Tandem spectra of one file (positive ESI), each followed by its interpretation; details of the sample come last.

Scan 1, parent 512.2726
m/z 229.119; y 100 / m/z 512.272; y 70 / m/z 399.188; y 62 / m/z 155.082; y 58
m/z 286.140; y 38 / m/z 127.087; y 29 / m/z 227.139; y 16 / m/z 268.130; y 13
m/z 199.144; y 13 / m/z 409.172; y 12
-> Ion C23H38N5O8+, likely [M+H]+ of C23H37N5O8; structure open. Confidence 0.97. Eluted at 93 s.
Peak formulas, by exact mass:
512.272 C23H38N5O8+ (precursor)
409.172 C18H25N4O7+
399.188 C17H27N4O7+
286.140 C12H20N3O5+
268.130 C12H18N3O4+
229.119 C10H17N2O4+
227.139 C11H19N2O3+
199.144 C10H19N2O2+
155.082 C7H11N2O2+
127.087 C6H11N2O+

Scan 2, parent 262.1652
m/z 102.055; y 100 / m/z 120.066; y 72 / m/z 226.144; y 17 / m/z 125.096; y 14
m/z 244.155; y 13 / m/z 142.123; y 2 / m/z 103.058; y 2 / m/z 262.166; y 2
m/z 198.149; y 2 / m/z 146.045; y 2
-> Ion C12H24NO5+, likely [M+H]+ of C12H23NO5; structure open. Confidence 0.96. Eluted at 166 s.
Peak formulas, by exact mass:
262.166 C12H24NO5+ (precursor)
244.155 C12H22NO4+
226.144 C12H20NO3+
125.096 C8H13O+
120.066 C4H10NO3+
102.055 C4H8NO2+

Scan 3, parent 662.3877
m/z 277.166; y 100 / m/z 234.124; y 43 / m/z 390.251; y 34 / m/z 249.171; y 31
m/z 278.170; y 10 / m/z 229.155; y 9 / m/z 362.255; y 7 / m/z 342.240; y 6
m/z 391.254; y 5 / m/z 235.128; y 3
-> No annotation. Eluted at 231 s.

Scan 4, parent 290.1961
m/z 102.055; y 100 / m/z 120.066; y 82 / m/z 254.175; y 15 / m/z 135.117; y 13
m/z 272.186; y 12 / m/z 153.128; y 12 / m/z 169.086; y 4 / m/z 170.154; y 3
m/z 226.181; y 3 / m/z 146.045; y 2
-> Ion C14H28NO5+, likely [M+H]+ of C14H27NO5; structure open. Likely class: Carboxylic acids and derivatives. Confidence 0.98. Eluted at 256 s.
Ranked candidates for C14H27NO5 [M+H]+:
12% 3-hydroxydecanoyl homoserine, CCCCCCCC(O)CC(=O)NC(CCO)C(=O)O (in silico)
88% something else
Peak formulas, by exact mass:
272.186 C14H26NO4+
254.175 C14H24NO3+
153.128 C10H17O+
135.117 C10H15+
120.066 C4H10NO3+
102.055 C4H8NO2+

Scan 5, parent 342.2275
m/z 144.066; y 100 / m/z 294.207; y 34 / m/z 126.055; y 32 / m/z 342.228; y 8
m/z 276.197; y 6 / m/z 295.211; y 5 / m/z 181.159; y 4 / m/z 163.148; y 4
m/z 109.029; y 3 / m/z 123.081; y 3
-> Ion formula C18H32NO5+; adduct and structure open. Confidence 0.97. Eluted at 271 s.
Peak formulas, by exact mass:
342.228 C18H32NO5+ (precursor)
294.207 C17H28NO3+
276.197 C17H26NO2+
144.066 C6H10NO3+
126.055 C6H8NO2+

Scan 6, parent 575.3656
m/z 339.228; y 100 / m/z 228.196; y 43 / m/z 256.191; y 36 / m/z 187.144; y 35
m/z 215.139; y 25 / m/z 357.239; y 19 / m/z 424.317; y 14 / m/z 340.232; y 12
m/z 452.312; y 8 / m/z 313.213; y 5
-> Ion C27H51N4O9+, likely [M+H]+ of C27H50N4O9; structure open. Confidence 0.99. Eluted at 299 s.
Peak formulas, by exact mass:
452.312 C24H42N3O5+
424.317 C23H42N3O4+
357.239 C18H33N2O5+
339.228 C18H31N2O4+
313.213 C16H29N2O4+
256.191 C14H26NO3+
228.196 C13H26NO2+
215.139 C10H19N2O3+
187.144 C9H19N2O2+

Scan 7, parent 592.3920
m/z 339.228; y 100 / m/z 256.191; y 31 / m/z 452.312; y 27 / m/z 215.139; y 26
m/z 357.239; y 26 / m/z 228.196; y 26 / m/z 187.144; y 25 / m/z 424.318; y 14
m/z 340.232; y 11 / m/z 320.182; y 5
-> Ion formula C27H54N5O9+; adduct and structure open. This ion alone may not settle the call. Confidence 0.93. Eluted at 300 s.
Peak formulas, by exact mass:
452.312 C24H42N3O5+
424.318 C23H42N3O4+
357.239 C18H33N2O5+
339.228 C18H31N2O4+
320.182 C13H26N3O6+
256.191 C14H26NO3+
228.196 C13H26NO2+
215.139 C10H19N2O3+
187.144 C9H19N2O2+

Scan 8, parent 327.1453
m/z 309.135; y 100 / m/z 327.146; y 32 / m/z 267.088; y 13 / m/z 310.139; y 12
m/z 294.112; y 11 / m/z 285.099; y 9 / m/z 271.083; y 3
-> Best ion formula, uncertain: C17H19N4O3+. Confidence 0.85. Eluted at 313 s.
Peak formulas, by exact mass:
327.146 C17H19N4O3+ (precursor)
309.135 C17H17N4O2+
294.112 C16H14N4O2+•
285.099 C14H13N4O3+
267.088 C14H11N4O2+

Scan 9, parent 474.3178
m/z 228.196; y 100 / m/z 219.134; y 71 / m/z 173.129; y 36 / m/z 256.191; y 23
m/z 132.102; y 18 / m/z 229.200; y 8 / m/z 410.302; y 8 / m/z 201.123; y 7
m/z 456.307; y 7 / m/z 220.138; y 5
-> Ion C23H44N3O7+, likely [M+H]+ of C23H43N3O7; structure open. Likely class: Carboxylic acids and derivatives. Confidence 1.00. Eluted at 324 s.
Peak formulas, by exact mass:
456.307 C23H42N3O6+
410.302 C22H40N3O4+
256.191 C14H26NO3+
228.196 C13H26NO2+
219.134 C9H19N2O4+
201.123 C9H17N2O3+
173.129 C8H17N2O2+
132.102 C6H14NO2+

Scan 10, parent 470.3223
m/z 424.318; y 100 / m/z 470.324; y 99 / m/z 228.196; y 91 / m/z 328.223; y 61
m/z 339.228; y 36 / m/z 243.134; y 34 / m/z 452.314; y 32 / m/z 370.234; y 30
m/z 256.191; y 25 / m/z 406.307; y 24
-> Ion formula C24H44N3O6+; adduct and structure open. Confidence 1.00. Eluted at 328 s.
Peak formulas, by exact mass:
470.324 C24H44N3O6+ (precursor)
452.314 C24H42N3O5+
424.318 C23H42N3O4+
406.307 C23H40N3O3+
370.234 C18H32N3O5+
339.228 C18H31N2O4+
328.223 C16H30N3O4+
256.191 C14H26NO3+
243.134 C11H19N2O4+
228.196 C13H26NO2+

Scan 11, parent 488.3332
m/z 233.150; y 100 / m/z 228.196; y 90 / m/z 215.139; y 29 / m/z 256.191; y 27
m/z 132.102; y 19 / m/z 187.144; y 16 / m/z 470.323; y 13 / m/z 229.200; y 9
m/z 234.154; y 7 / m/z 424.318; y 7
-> Ion C24H46N3O7+, likely [M+H]+ of C24H45N3O7; structure open. Likely class: Polypeptides. Confidence 1.00. Eluted at 336 s.
Peak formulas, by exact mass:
470.323 C24H44N3O6+
424.318 C23H42N3O4+
256.191 C14H26NO3+
233.150 C10H21N2O4+
228.196 C13H26NO2+
215.139 C10H19N2O3+
187.144 C9H19N2O2+
132.102 C6H14NO2+

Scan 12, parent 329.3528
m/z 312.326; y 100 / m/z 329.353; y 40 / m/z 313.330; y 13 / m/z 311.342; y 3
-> Ion formula C20H45N2O+; adduct and structure open. Confidence 0.96. Eluted at 363 s.
Ranked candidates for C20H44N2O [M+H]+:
36% 1-(2-aminoethylamino)octadecan-2-ol, CCCCCCCCCCCCCCCCC(O)CNCCN
21% 1-amino-2-(dimethylamino)octadecan-3-ol, CCCCCCCCCCCCCCCC(O)C(CN)N(C)C
4% 1-(3-aminopropylamino)heptadecan-2-ol, CCCCCCCCCCCCCCCC(O)CNCCCN
39% something else
Peak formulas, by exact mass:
329.353 C20H45N2O+ (precursor)
312.326 C20H42NO+

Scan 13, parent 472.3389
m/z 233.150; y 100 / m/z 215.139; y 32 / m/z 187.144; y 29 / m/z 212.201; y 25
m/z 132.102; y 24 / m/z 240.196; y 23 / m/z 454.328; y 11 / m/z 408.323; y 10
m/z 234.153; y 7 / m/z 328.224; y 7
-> Ion C24H46N3O6+, likely [M+H]+ of C24H45N3O6; structure open. Confidence 1.00. Eluted at 375 s.
Peak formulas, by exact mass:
454.328 C24H44N3O5+
408.323 C23H42N3O3+
328.224 C16H30N3O4+
240.196 C14H26NO2+
233.150 C10H21N2O4+
215.139 C10H19N2O3+
212.201 C13H26NO+
187.144 C9H19N2O2+
132.102 C6H14NO2+

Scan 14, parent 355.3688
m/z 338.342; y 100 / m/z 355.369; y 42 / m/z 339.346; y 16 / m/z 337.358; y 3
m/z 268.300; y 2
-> Ion C22H47N2O+, likely [M+H]+ of C22H46N2O; structure open. Confidence 0.86. Eluted at 381 s.
Ranked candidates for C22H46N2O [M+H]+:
10% 4-amino-N-octadecylbutanamide, CCCCCCCCCCCCCCCCCCNC(=O)CCCN
6% N-(2-aminoethyl)icosanamide, CCCCCCCCCCCCCCCCCCCC(=O)NCCN
5% CCCCCCCCCCCCCCCCC(=O)NCCCCCN (in silico)
3% CCCCCCCCCCCCCCCCCCC(=O)NCCCN (in silico)
76% something else
Peak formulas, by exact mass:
355.369 C22H47N2O+ (precursor)
338.342 C22H44NO+

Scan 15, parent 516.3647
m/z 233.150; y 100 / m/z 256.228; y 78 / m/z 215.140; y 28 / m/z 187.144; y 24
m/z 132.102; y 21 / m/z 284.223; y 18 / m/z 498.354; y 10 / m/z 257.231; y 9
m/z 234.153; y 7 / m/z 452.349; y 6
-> Ion C26H50N3O7+, likely [M+H]+ of C26H49N3O7; structure open. Confidence 1.00. Eluted at 384 s.
Peak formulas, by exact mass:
498.354 C26H48N3O6+
452.349 C25H46N3O4+
284.223 C16H30NO3+
256.228 C15H30NO2+
233.150 C10H21N2O4+
215.140 C10H19N2O3+
187.144 C9H19N2O2+
132.102 C6H14NO2+

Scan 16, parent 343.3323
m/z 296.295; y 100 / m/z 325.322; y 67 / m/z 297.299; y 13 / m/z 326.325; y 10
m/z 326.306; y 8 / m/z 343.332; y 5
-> Ion C20H43N2O2+, likely [M+H]+ of C20H42N2O2; structure open. Confidence 0.98. Eluted at 407 s.
Peak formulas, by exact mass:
343.332 C20H43N2O2+ (precursor)
326.306 C20H40NO2+
325.322 C20H41N2O+
296.295 C19H38NO+

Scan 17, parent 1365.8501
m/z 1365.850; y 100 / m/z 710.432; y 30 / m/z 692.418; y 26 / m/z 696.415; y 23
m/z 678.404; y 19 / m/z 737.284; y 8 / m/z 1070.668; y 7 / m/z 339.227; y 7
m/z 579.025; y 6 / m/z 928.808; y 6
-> No confident match or formula. Eluted at 440 s.

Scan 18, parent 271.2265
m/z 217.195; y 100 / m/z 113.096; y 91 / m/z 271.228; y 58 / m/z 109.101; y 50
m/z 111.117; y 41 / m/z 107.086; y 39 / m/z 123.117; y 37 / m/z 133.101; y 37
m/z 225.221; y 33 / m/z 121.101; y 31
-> Ion formula C16H31O3+; adduct and structure open. Confidence 1.00. Eluted at 446 s.
Peak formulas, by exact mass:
271.228 C16H31O3+ (precursor)
225.221 C15H29O+
217.195 C16H25+
133.101 C10H13+
123.117 C9H15+
121.101 C9H13+
113.096 C7H13O+
111.117 C8H15+
109.101 C8H13+
107.086 C8H11+

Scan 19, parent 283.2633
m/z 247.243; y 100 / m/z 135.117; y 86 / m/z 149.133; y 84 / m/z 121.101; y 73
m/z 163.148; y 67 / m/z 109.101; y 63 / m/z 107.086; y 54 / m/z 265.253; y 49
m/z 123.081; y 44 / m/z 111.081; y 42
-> Ion C18H35O2+, likely [M+H]+ of C18H34O2; structure open. Confidence 0.94. Eluted at 463 s.
Peak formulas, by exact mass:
265.253 C18H33O+
247.243 C18H31+
149.133 C11H17+
135.117 C10H15+
123.081 C8H11O+
121.101 C9H13+
111.081 C7H11O+
109.101 C8H13+
107.086 C8H11+

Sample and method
Source: Collimonas sp. OK412
MS platform: Q Exactive
Preparation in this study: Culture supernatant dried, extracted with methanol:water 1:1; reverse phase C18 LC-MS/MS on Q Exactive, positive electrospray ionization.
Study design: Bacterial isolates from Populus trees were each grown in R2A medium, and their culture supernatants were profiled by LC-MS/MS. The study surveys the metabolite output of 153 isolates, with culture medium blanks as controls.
Medium: R2A
Extract: methanol-water (1:1)
Material: culture supernatant
Method: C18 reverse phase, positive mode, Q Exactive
Strain: Collimonas sp. OK412
Study: Populus trees 153 microbial isolates
Repository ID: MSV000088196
